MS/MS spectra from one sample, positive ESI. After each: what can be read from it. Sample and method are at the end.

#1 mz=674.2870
86.092 [18.2%]
104.049 [11.4%] <C7H6N+>
120.078 [40.7%]
130.062 [10.7%] <C4H8N3O2+>
136.074 [15.0%] <C6H8N4+•>
159.090 [13.9%]
166.085 [19.0%] <C7H10N4O+•>
203.100 [11.6%]
206.100 [25.2%] <C12H16NS+>
215.137 [14.8%]
251.122 [100.0%]
252.126 [17.9%]
267.135 [17.8%]
277.120 [16.4%]
279.116 [27.9%]
302.134 [14.9%] <C12H20N3O6+>
378.168 [14.2%]
408.159 [14.7%] <C19H26N3O5S+>
Assignment: Ion C32H44N5O9S+, likely [M+H]+ of C32H43N5O9S; structure open. Class: Carboxylic acids and derivatives. Elutes at 255 s.
Possible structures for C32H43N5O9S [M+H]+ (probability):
  CSCCC(N)C(=O)NC(Cc1ccccc1)C(=O)NC(CCC(=O)O)C(=O)NC(C(=O)NC(Cc1ccccc1)C(=O)O)C(C)O (in silico): 18%
  none of these: 82%

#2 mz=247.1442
118.061 [11.8%]
142.062 [4.4%]
143.068 [4.2%]
144.077 [27.7%]
145.079 [5.4%]
146.058 [100.0%]
147.062 [4.5%]
170.057 [5.5%]
188.070 [86.7%] <C11H10NO2+ loss of C3H9N>
189.072 [17.5%]
Assignment: [M+H]+, C14H18N2O2, C[N+](C)(C)C(Cc1c[nH]c2ccccc12)C(=O)[O-], Hypaphorine [level 2]. Class: Carboxylic acids and derivatives. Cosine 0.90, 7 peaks. Elutes at 100 s.

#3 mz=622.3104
86.092 [33.8%]
120.078 [7.8%]
155.079 [5.7%]
185.164 [9.8%] <C10H21N2O+>
199.071 [7.9%] <C8H11N2O4+>
201.122 [4.8%]
215.139 [4.7%]
217.080 [18.3%] <C6H11N5O4+•>
227.066 [23.1%] <C9H11N2O5+>
245.077 [100.0%] <C9H13N2O6+>
246.080 [13.9%]
294.147 [5.9%]
312.156 [6.0%]
330.166 [7.1%] <C14H24N3O6+>
340.153 [6.4%] <C20H22NO4+>
358.159 [22.2%] <C15H24N3O7+>
359.170 [4.6%]
429.239 [5.9%] <C24H33N2O5+ loss of C5H11N3O5>
Assignment: Ion C29H44N5O10+, likely [M+H]+ of C29H43N5O10; structure open. Elutes at 257 s.
Possible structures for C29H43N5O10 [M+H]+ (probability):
  CCC(C)C(NC(=O)C(CC(=O)O)NC(=O)C(N)CCC(=O)O)C(=O)NC(C(=O)NC(Cc1ccccc1)C(=O)O)C(C)C (in silico): 13%
  none of these: 87%

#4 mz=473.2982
70.061 [7.2%]
72.076 [17.0%]
84.042 [8.6%]
84.076 [6.0%]
86.091 [42.1%]
102.052 [13.6%]
120.077 [12.6%]
129.100 [10.4%]
136.074 [17.5%] <C6H8N4+•>
173.127 [6.1%] <C8H17N2O2+>
183.149 [7.4%] <C10H19N2O+>
197.128 [19.3%] <C10H17N2O2+>
201.123 [7.5%] <C9H17N2O3+>
211.148 [5.7%] <C16H19+>
215.139 [100.0%]
216.143 [13.8%]
231.171 [14.8%] <C11H23N2O3+>
243.132 [34.4%] <C11H19N2O4+>
Assignment: Ion C22H41N4O7+, likely [M+H]+ of C22H40N4O7; structure open. Elutes at 241 s.

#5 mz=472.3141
70.061 [5.6%]
84.077 [5.5%]
86.092 [32.3%]
102.051 [3.2%]
120.077 [12.0%]
129.100 [5.4%]
141.099 [10.6%]
155.116 [14.4%]
159.090 [7.0%]
166.083 [3.0%]
183.111 [19.7%] <C7H13N5O+•>
200.139 [100.0%] <C9H18N3O2+>
201.143 [13.2%]
215.141 [10.3%]
228.134 [19.1%] <C10H18N3O3+>
229.150 [3.8%]
245.186 [6.6%] <C12H25N2O3+>
341.216 [4.0%] <C16H29N4O4+ loss of C6H13NO2>
Assignment: Ion C22H42N5O6+, likely [M+H]+ of C22H41N5O6; structure open. Elutes at 249 s.

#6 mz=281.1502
91.050 [11.9%] <C2H7N2O2+ loss of C12H14O2>
119.046 [13.0%] <C3H7N2O3+ loss of C11H14O>
121.063 [2.5%]
136.073 [100.0%]
137.076 [6.7%]
Assignment: Tyrosyl-Valine, C14H20N2O4, [M+H]+, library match (level 2). SMILES CC(C)C(NC(=O)C(N)Cc1ccc(O)cc1)C(=O)O. (Organic acids and derivatives / Carboxylic acids and derivatives). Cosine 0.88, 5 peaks. Elutes at 81 s.

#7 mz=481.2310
70.060 [15.2%]
72.075 [9.9%]
84.075 [9.4%]
86.091 [30.5%]
101.069 [9.3%]
110.068 [21.9%]
120.076 [20.4%]
129.099 [30.5%]
136.073 [100.0%]
156.102 [10.7%] <C8H14NO2+>
159.074 [7.9%]
166.085 [7.5%] <C9H12NO2+>
183.112 [8.5%] <C9H15N2O2+>
187.110 [7.9%]
201.123 [66.5%] <C9H17N2O3+>
202.128 [9.7%]
229.116 [7.9%]
253.118 [15.0%] <C12H17N2O4+>
Assignment: Ion C22H33N4O8+, likely [M+H]+ of C22H32N4O8; structure open. Class: Polypeptides. Elutes at 194 s.
Possible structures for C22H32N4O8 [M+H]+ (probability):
  CC(C)CC(NC(=O)C(N)CC(=O)O)C(=O)NC(Cc1ccc(O)cc1)C(=O)NC(C)C(=O)O (in silico): 9%
  CCC(C)C(NC(=O)C(N)CC(=O)O)C(=O)NC(Cc1ccc(O)cc1)C(=O)NC(C)C(=O)O (in silico): 6%
  none of these: 85%

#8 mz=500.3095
70.060 [12.1%]
72.075 [6.6%]
86.092 [16.7%]
101.067 [4.9%]
129.100 [6.5%]
153.101 [5.5%]
157.132 [8.7%]
171.112 [4.6%] <C8H15N2O2+>
181.098 [4.8%]
185.129 [4.6%] <C9H17N2O2+>
185.164 [41.5%] <C10H21N2O+>
187.107 [100.0%] <C8H15N2O3+>
188.109 [5.4%]
199.107 [4.6%] <C9H15N2O3+>
213.160 [29.9%] <C11H21N2O2+>
256.129 [6.0%] <C11H18N3O4+>
288.154 [15.5%] <C12H22N3O5+>
314.210 [4.7%] <C20H28NO2+ loss of C3H14N4O5>
Assignment: Ion C23H42N5O7+, likely [M+H]+ of C23H41N5O7; structure open. Class: Polypeptides. Elutes at 187 s.
Possible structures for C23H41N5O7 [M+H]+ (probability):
  CCC(C)C(NC(=O)C(N)C(C)C)C(=O)NC(C(=O)N1CCCC1C(=O)NC(C)C(=O)O)C(C)O (in silico): 5%
  CC(C)CC(NC(=O)C(N)C(C)C)C(=O)NC(C(=O)N1CCCC1C(=O)NC(C)C(=O)O)C(C)O (in silico): 3%
  CC(C)CC(N)C(=O)NC(C(=O)NC(C(=O)N1CCCC1C(=O)NC(C)C(=O)O)C(C)O)C(C)C (in silico): 3%
  none of these: 89%

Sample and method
Sample origin: Homo sapiens
Acquired on: maXis
Sample metadata: extract: ethyl acetate and methanol; material: sputum; method: Bruker maXis Impact II, C18 reversed-phase LC-MS/MS; clinical group: cystic fibrosis
Data set: Longitudinal CF Sputum Samples
Repository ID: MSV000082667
